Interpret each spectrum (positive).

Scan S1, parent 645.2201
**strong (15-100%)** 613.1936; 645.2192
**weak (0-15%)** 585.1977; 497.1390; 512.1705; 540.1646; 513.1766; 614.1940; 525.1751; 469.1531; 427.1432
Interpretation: Not annotated. Collision energy 27.5.

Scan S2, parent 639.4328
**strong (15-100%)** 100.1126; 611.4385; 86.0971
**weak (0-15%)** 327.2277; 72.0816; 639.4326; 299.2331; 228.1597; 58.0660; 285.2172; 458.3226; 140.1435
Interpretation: Likely formula C33H58N4O8 ([M+H]+, ion C33H59N4O8+). Class: Peptidomimetics. Collision energy 27.5.
Structure candidates for C33H58N4O8 [M+H]+, most likely first: Sporidesmolide-I, CC(C)CC1N=C(O)C(C(C)C)N=C(O)C(C(C)C)OC(=O)C(CC(C)C)N(C)C(=O)C(C(C)C)N=C(O)C(C(C)C)OC1=O, p=0.30; CC(C)CC1NC(=O)C(C(C)C)NC(=O)CC(C)COC(=O)C(CC(C)C)N(C)C(=O)C(C(C)C)NC(=O)C(C(C)C)OC1=O, p=0.15; not listed, p=0.55
Annotated peaks: 58.0660 C3H8N+; 72.0816 C4H10N+; 86.0971 C5H12N+; 100.1126 C6H14N+; 228.1597 C12H22NO3+; 285.2172 C15H29N2O3+; 299.2331 C16H31N2O3+; 327.2277 C17H31N2O4+; 458.3226 C23H44N3O6+; 611.4385 C32H59N4O7+ loss of CO; 639.4326 C33H59N4O8+ (precursor)

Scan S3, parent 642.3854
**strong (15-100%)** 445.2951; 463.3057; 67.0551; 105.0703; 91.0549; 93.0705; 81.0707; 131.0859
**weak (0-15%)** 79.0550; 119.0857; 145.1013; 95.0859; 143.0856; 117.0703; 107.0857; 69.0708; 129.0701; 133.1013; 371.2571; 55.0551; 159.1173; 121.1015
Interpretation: Likely formula C33H52O11 ([M+NH4]+, ion C33H56NO11+). Collision energy 27.5.
Annotated peaks: 55.0551 C4H7+; 67.0551 C5H7+; 69.0708 C5H9+; 79.0550 C6H7+; 81.0707 C6H9+; 91.0549 C7H7+; 93.0705 C7H9+; 95.0859 C7H11+; 105.0703 C8H9+; 107.0857 C8H11+; 117.0703 C9H9+; 119.0857 C9H11+; 121.1015 C9H13+; 129.0701 C10H9+; 131.0859 C10H11+; 133.1013 C10H13+; 143.0856 C11H11+; 145.1013 C11H13+; 159.1173 C12H15+; 445.2951 C27H41O5+; 463.3057 C27H43O6+

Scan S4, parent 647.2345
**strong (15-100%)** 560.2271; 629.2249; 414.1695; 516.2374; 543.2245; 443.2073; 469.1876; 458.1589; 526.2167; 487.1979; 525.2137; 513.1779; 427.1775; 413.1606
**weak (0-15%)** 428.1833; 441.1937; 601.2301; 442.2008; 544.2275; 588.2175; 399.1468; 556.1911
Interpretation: Formula only (level 4): C31H36F2N4O7S, [M+H]+. Collision energy 27.5.
Annotated peaks: 458.1589 C28H25FNO2S+; 588.2175 C29H35FN3O7S+ loss of C2H2FN; 601.2301 C30H35F2N4O5S+ loss of CH2O2; 629.2249 C31H35F2N4O6S+ loss of H2O

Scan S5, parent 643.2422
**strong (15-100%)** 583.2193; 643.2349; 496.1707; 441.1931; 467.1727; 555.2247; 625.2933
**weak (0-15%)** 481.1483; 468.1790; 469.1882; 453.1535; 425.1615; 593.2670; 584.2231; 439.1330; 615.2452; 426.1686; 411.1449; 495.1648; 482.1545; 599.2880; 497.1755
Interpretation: Unassigned. Collision energy 27.5.

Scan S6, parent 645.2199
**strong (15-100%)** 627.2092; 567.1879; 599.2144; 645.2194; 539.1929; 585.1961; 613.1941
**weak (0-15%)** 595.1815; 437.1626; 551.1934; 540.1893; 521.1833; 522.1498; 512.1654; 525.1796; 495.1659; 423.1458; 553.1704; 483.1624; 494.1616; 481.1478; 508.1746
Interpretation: C30H37ClF3N2O8+ fits the precursor and fragments; [M+H]+ of C30H36ClF3N2O8. Structure not assigned. Collision energy 27.5.
Annotated peaks: 437.1626 C22H26FO8+; 481.1478 C24H24F3O7+; 539.1929 C27H31ClF3N2O4+; 551.1934 C28H31ClF3N2O4+ loss of C2H6O4; 567.1879 C28H31ClF3N2O5+ loss of C2H6O3; 585.1961 C28H34ClF2NO8+•; 595.1815 C29H31ClF3N2O6+ loss of CH6O2; 599.2144 C29H35ClF3N2O6+ loss of CH2O2; 613.1941 C29H33ClF3N2O7+ loss of CH4O; 627.2092 C30H35ClF3N2O7+ loss of H2O; 645.2194 C30H37ClF3N2O8+ (precursor)

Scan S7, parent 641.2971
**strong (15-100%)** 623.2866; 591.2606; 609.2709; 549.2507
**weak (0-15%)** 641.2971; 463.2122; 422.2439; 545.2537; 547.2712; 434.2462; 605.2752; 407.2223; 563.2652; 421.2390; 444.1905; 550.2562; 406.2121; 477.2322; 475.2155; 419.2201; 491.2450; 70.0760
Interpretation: Likely formula C36H40N4O7 ([M+H]+, ion C36H41N4O7+). Class: Tetrapyrroles and derivatives. Collision energy 27.5.
Annotated peaks: 406.2121 C24H28N3O3+; 407.2223 C26H31O4+; 422.2439 C25H32N3O3+; 463.2122 C28H31O6+; 477.2322 C35H29N2+; 545.2537 C33H37O7+ loss of C3H4N4; 549.2507 C33H33N4O4+ loss of C3H8O3; 563.2652 C34H35N4O4+ loss of C2H6O3; 591.2606 C35H35N4O5+ loss of CH6O2; 605.2752 C36H37N4O5+ loss of 2 H2O; 609.2709 C35H37N4O6+ loss of CH4O; 623.2866 C36H39N4O6+ loss of H2O; 641.2971 C36H41N4O7+ (precursor)

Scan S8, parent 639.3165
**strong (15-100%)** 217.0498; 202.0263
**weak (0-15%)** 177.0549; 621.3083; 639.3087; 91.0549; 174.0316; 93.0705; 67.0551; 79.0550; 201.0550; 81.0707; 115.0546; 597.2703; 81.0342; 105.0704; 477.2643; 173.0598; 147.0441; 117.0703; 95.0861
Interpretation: Best ion formula, uncertain: C36H47O10+. Collision energy 27.5.
Annotated peaks: 67.0551 C5H7+; 79.0550 C6H7+; 81.0342 C5H5O+; 81.0707 C6H9+; 91.0549 C7H7+; 93.0705 C7H9+; 115.0546 C9H7+; 177.0549 C10H9O3+; 201.0550 C12H9O3+; 202.0263 C11H6O4+•; 217.0498 C12H9O4+; 597.2703 C33H41O10+ loss of C3H6; 621.3083 C36H45O9+ loss of H2O

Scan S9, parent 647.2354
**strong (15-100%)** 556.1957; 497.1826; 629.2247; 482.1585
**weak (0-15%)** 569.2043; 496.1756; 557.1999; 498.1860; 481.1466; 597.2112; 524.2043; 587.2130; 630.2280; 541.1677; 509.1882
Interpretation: No annotation. Collision energy 27.5.

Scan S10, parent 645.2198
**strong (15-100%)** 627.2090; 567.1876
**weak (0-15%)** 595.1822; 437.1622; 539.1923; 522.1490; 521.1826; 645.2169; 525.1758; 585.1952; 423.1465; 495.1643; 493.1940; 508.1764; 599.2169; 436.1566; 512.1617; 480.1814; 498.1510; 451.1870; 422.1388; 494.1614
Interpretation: Unassigned. Collision energy 27.5.

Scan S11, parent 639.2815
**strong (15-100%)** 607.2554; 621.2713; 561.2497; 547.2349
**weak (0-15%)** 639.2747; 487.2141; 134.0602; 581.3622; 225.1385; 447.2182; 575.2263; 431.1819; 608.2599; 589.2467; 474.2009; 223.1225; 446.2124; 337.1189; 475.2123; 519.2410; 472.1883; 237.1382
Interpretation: Likely formula C36H38N4O7 ([M+H]+, ion C36H39N4O7+). Class: Tetrapyrroles and derivatives. Collision energy 27.5.
Annotated peaks: 134.0602 C8H8NO+; 223.1225 C15H15N2+; 225.1385 C15H17N2+; 237.1382 C16H17N2+; 337.1189 C19H17N2O4+; 431.1819 C22H27N2O7+; 446.2124 C31H28NO2+; 472.1883 C27H26N3O5+; 487.2141 C31H27N4O2+; 519.2410 C32H31N4O3+; 547.2349 C33H31N4O4+ loss of C3H8O3; 561.2497 C34H33N4O4+ loss of C2H6O3; 589.2467 C35H33N4O5+ loss of CH6O2; 607.2554 C35H35N4O6+ loss of CH4O; 621.2713 C36H37N4O6+ loss of H2O

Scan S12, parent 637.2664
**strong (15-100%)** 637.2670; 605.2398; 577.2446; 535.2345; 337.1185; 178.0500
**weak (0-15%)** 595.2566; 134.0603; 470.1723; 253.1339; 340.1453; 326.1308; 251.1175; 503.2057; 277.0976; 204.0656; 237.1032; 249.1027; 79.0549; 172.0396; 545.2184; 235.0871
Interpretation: Likely formula C36H36N4O7 ([M+H]+, ion C36H37N4O7+). Collision energy 27.5.
Annotated peaks: 79.0549 C6H7+; 134.0603 C8H8NO+; 172.0396 C10H6NO2+; 178.0500 C9H8NO3+; 204.0656 C11H10NO3+; 235.0871 C15H11N2O+; 237.1032 C15H13N2O+; 249.1027 C16H13N2O+; 251.1175 C16H15N2O+; 253.1339 C16H17N2O+; 277.0976 C17H13N2O2+; 337.1185 C19H17N2O4+; 340.1453 C22H18N3O+; 470.1723 C27H24N3O5+; 535.2345 C32H31N4O4+; 545.2184 C33H29N4O4+ loss of C3H8O3; 577.2446 C34H33N4O5+ loss of C2H4O2; 595.2566 C34H35N4O6+ loss of C2H2O; 605.2398 C35H33N4O6+ loss of CH4O; 637.2670 C36H37N4O7+ (precursor)

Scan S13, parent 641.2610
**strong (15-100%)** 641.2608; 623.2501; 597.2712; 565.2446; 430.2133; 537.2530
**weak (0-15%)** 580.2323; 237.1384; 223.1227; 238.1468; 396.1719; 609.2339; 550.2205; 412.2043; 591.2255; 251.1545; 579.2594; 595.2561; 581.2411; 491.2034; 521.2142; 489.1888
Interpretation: Likely formula C35H36N4O8 ([M+H]+, ion C35H37N4O8+). Class: Tetrapyrroles and derivatives. Collision energy 27.5.
Annotated peaks: 223.1227 C15H15N2+; 237.1384 C16H17N2+; 238.1468 C16H18N2+•; 251.1545 C17H19N2+; 396.1719 C25H22N3O2+; 412.2043 C28H28O3+•; 430.2133 C26H28N3O3+; 537.2530 C34H35NO5+•; 550.2205 C29H32N3O8+ loss of C6H5N; 565.2446 C33H33N4O5+ loss of C2H4O3; 581.2411 C33H33N4O6+ loss of C2H4O2; 591.2255 C34H31N4O6+ loss of CH6O2; 595.2561 C34H35N4O6+ loss of CH2O2; 597.2712 C34H37N4O6+ loss of CO2; 609.2339 C34H33N4O7+ loss of CH4O; 623.2501 C35H35N4O7+ loss of H2O; 641.2608 C35H37N4O8+ (precursor)

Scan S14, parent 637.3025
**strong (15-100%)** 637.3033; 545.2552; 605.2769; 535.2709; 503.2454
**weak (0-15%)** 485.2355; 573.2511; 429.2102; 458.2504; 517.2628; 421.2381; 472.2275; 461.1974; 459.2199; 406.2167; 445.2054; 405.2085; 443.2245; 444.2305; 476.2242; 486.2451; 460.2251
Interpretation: Likely formula C37H40N4O6 ([M+H]+, ion C37H41N4O6+). Class: Tetrapyrroles and derivatives. Collision energy 27.5.
Structure candidates for C37H40N4O6 [M+H]+, most likely first: C=Cc1c(C)c2cc3[nH]c(cc4nc(c(CC(=O)OC)c5nc(cc1[nH]2)C(C)=C5C(=O)OC)C(CCC(=O)OC)C4C)c(C)c3C=C, p=0.23; not listed, p=0.77
Annotated peaks: 405.2085 C27H25N4+; 406.2167 C29H28NO+; 429.2102 C31H27NO+•; 443.2245 C30H27N4+; 472.2275 C33H30NO2+; 476.2242 C32H30NO3+; 485.2355 C32H29N4O+; 486.2451 C34H32NO2+; 517.2628 C35H35NO3+•; 535.2709 C33H35N4O3+; 545.2552 C34H33N4O3+ loss of C3H8O3; 573.2511 C35H33N4O4+ loss of C2H8O2; 605.2769 C36H37N4O5+ loss of CH4O; 637.3033 C37H41N4O6+ (precursor)

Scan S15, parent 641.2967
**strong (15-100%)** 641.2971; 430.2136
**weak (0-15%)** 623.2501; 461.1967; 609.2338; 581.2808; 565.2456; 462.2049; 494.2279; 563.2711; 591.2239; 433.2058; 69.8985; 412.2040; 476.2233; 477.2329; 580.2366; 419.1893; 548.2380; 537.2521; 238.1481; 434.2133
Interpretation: Not annotated. Collision energy 27.5.

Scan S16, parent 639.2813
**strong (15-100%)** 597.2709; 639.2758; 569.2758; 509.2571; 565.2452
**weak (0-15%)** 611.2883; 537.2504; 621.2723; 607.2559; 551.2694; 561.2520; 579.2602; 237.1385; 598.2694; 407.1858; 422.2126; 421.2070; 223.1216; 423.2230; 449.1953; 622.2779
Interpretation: The ion is C36H39N4O7+. Class: Tetrapyrroles and derivatives. Collision energy 27.5.
Annotated peaks: 237.1385 C16H17N2+; 537.2504 C32H33N4O4+; 565.2452 C33H33N4O5+ loss of C3H6O2; 569.2758 C33H37N4O5+ loss of C3H2O2; 579.2602 C34H35N4O5+ loss of C2H4O2; 597.2709 C34H37N4O6+ loss of C2H2O; 607.2559 C35H35N4O6+ loss of CH4O; 611.2883 C35H39N4O6+ loss of CO; 621.2723 C36H37N4O6+ loss of H2O; 639.2758 C36H39N4O7+ (precursor)

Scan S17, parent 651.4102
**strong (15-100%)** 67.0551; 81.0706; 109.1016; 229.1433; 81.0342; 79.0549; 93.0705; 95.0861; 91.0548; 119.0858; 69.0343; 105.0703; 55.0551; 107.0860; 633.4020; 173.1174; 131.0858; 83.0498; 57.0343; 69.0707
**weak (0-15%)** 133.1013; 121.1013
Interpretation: The ion is C36H59O10+. Collision energy 27.5.
Annotated peaks: 55.0551 C4H7+; 57.0343 C3H5O+; 67.0551 C5H7+; 69.0343 C4H5O+; 69.0707 C5H9+; 79.0549 C6H7+; 81.0342 C5H5O+; 81.0706 C6H9+; 83.0498 C5H7O+; 91.0548 C7H7+; 93.0705 C7H9+; 95.0861 C7H11+; 105.0703 C8H9+; 107.0860 C8H11+; 109.1016 C8H13+; 119.0858 C9H11+; 121.1013 C9H13+; 131.0858 C10H11+; 133.1013 C10H13+; 173.1174 C9H17O3+; 229.1433 C12H21O4+; 633.4020 C36H57O9+ loss of H2O

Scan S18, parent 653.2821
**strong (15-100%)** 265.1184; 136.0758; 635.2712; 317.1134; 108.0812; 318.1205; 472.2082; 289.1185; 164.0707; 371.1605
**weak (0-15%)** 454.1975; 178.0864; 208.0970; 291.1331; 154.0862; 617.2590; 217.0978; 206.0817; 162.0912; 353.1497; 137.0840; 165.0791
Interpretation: Likely formula C33H40N4O10 ([M+H]+, ion C33H41N4O10+). Collision energy 27.5.
Annotated peaks: 108.0812 C7H10N+; 136.0758 C8H10NO+; 154.0862 C8H12NO2+; 162.0912 C10H12NO+; 164.0707 C9H10NO2+; 178.0864 C10H12NO2+; 206.0817 C11H12NO3+; 208.0970 C11H14NO3+; 217.0978 C12H13N2O2+; 265.1184 C13H17N2O4+; 289.1185 C15H17N2O4+; 317.1134 C16H17N2O5+; 353.1497 C20H21N2O4+; 371.1605 C20H23N2O5+; 454.1975 C24H28N3O6+; 472.2082 C24H30N3O7+; 635.2712 C33H39N4O9+ loss of H2O

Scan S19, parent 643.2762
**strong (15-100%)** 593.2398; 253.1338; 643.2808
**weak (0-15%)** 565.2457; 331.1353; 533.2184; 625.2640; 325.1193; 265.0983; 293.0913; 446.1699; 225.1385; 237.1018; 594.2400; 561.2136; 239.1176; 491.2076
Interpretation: Likely formula C35H38N4O8 ([M+H]+, ion C35H39N4O8+). Class: Tetrapyrroles and derivatives. Collision energy 27.5.
Annotated peaks: 225.1385 C15H17N2+; 237.1018 C15H13N2O+; 253.1338 C16H17N2O+; 265.0983 C16H13N2O2+; 325.1193 C18H17N2O4+; 565.2457 C33H33N4O5+ loss of C2H6O3; 593.2398 C34H33N4O6+ loss of CH6O2; 643.2808 C35H39N4O8+ (precursor)

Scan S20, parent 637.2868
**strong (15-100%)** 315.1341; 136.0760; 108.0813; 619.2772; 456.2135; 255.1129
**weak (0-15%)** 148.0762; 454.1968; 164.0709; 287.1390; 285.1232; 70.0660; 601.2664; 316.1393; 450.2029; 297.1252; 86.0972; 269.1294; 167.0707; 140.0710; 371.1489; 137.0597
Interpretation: Likely formula C33H40N4O9 ([M+H]+, ion C33H41N4O9+). Collision energy 27.5.
Annotated peaks: 70.0660 C4H8N+; 86.0972 C5H12N+; 108.0813 C7H10N+; 136.0760 C8H10NO+; 137.0597 C8H9O2+; 140.0710 C7H10NO2+; 148.0762 C9H10NO+; 164.0709 C9H10NO2+; 167.0707 C9H11O3+; 255.1129 C15H15N2O2+; 269.1294 C16H17N2O2+; 285.1232 C16H17N2O3+; 287.1390 C16H19N2O3+; 315.1341 C17H19N2O4+; 371.1489 C21H23O6+; 450.2029 C25H28N3O5+; 454.1968 C24H28N3O6+; 456.2135 C24H30N3O6+; 601.2664 C33H37N4O7+ loss of 2 H2O; 619.2772 C33H39N4O8+ loss of H2O

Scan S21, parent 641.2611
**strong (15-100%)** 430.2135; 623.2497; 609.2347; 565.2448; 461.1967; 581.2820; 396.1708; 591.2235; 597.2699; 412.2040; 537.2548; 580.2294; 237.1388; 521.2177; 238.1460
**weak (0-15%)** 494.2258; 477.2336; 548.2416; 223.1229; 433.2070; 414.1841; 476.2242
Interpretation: Likely formula C35H36N4O8 ([M+H]+, ion C35H37N4O8+). Class: Tetrapyrroles and derivatives. Collision energy 27.5.
Annotated peaks: 223.1229 C15H15N2+; 237.1388 C16H17N2+; 238.1460 C16H18N2+•; 396.1708 C25H22N3O2+; 430.2135 C26H28N3O3+; 476.2242 C32H30NO3+; 565.2448 C33H33N4O5+ loss of C2H4O3; 591.2235 C34H31N4O6+ loss of CH6O2; 609.2347 C34H33N4O7+ loss of CH4O; 623.2497 C35H35N4O7+ loss of H2O

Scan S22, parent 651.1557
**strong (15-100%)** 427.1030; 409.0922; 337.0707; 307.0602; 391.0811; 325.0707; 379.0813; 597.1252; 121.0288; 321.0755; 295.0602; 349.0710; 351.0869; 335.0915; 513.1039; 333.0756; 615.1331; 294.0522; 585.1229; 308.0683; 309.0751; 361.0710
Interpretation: The ion is C29H31O17+. Class: Flavonoids. Collision energy 27.5.
Annotated peaks: 121.0288 C7H5O2+; 294.0522 C17H10O5+•; 295.0602 C17H11O5+; 307.0602 C18H11O5+; 308.0683 C18H12O5+•; 321.0755 C19H13O5+; 325.0707 C18H13O6+; 333.0756 C20H13O5+; 335.0915 C20H15O5+; 337.0707 C19H13O6+; 349.0710 C20H13O6+; 351.0869 C20H15O6+; 361.0710 C21H13O6+; 379.0813 C21H15O7+; 391.0811 C22H15O7+; 409.0922 C22H17O8+; 427.1030 C22H19O9+; 513.1039 C25H21O12+; 597.1252 C29H25O14+ loss of 3 H2O

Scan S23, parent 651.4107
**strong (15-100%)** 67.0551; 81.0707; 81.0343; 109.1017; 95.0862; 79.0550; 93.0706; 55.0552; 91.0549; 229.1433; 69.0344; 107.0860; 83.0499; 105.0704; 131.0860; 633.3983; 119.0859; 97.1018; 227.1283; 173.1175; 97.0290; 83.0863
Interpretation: The ion is C36H59O10+. Collision energy 27.5.
Annotated peaks: 55.0552 C4H7+; 67.0551 C5H7+; 69.0344 C4H5O+; 79.0550 C6H7+; 81.0343 C5H5O+; 81.0707 C6H9+; 83.0499 C5H7O+; 83.0863 C6H11+; 91.0549 C7H7+; 93.0706 C7H9+; 95.0862 C7H11+; 97.0290 C5H5O2+; 97.1018 C7H13+; 105.0704 C8H9+; 107.0860 C8H11+; 109.1017 C8H13+; 119.0859 C9H11+; 131.0860 C10H11+; 173.1175 C9H17O3+; 227.1283 C12H19O4+; 229.1433 C12H21O4+

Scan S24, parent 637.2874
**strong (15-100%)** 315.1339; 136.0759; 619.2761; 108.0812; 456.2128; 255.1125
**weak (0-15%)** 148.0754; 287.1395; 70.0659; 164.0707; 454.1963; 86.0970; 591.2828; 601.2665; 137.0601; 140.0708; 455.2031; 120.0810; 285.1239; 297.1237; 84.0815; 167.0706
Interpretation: Likely formula C33H40N4O9 ([M+H]+, ion C33H41N4O9+). Class: Tetrapyrroles and derivatives. Collision energy 27.5.
Annotated peaks: 70.0659 C4H8N+; 84.0815 C5H10N+; 86.0970 C5H12N+; 108.0812 C7H10N+; 120.0810 C8H10N+; 136.0759 C8H10NO+; 137.0601 C8H9O2+; 140.0708 C7H10NO2+; 148.0754 C9H10NO+; 164.0707 C9H10NO2+; 167.0706 C9H11O3+; 255.1125 C15H15N2O2+; 285.1239 C16H17N2O3+; 287.1395 C16H19N2O3+; 297.1237 C17H17N2O3+; 315.1339 C17H19N2O4+; 455.2031 C21H31N2O9+; 456.2128 C24H30N3O6+; 591.2828 C32H39N4O7+ loss of CH2O2; 601.2665 C33H37N4O7+ loss of 2 H2O; 619.2761 C33H39N4O8+ loss of H2O

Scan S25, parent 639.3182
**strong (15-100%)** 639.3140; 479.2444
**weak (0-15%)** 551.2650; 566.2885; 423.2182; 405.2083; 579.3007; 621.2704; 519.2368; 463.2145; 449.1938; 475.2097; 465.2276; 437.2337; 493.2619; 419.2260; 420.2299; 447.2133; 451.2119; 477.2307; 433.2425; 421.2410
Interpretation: Not annotated. Collision energy 27.5.

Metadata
Organism listed for the study: Ficus carica
Mass spectrometer: Q Exactive
Title: Reference metabolome of Ficus carica, several tissues, redundant spectra removed
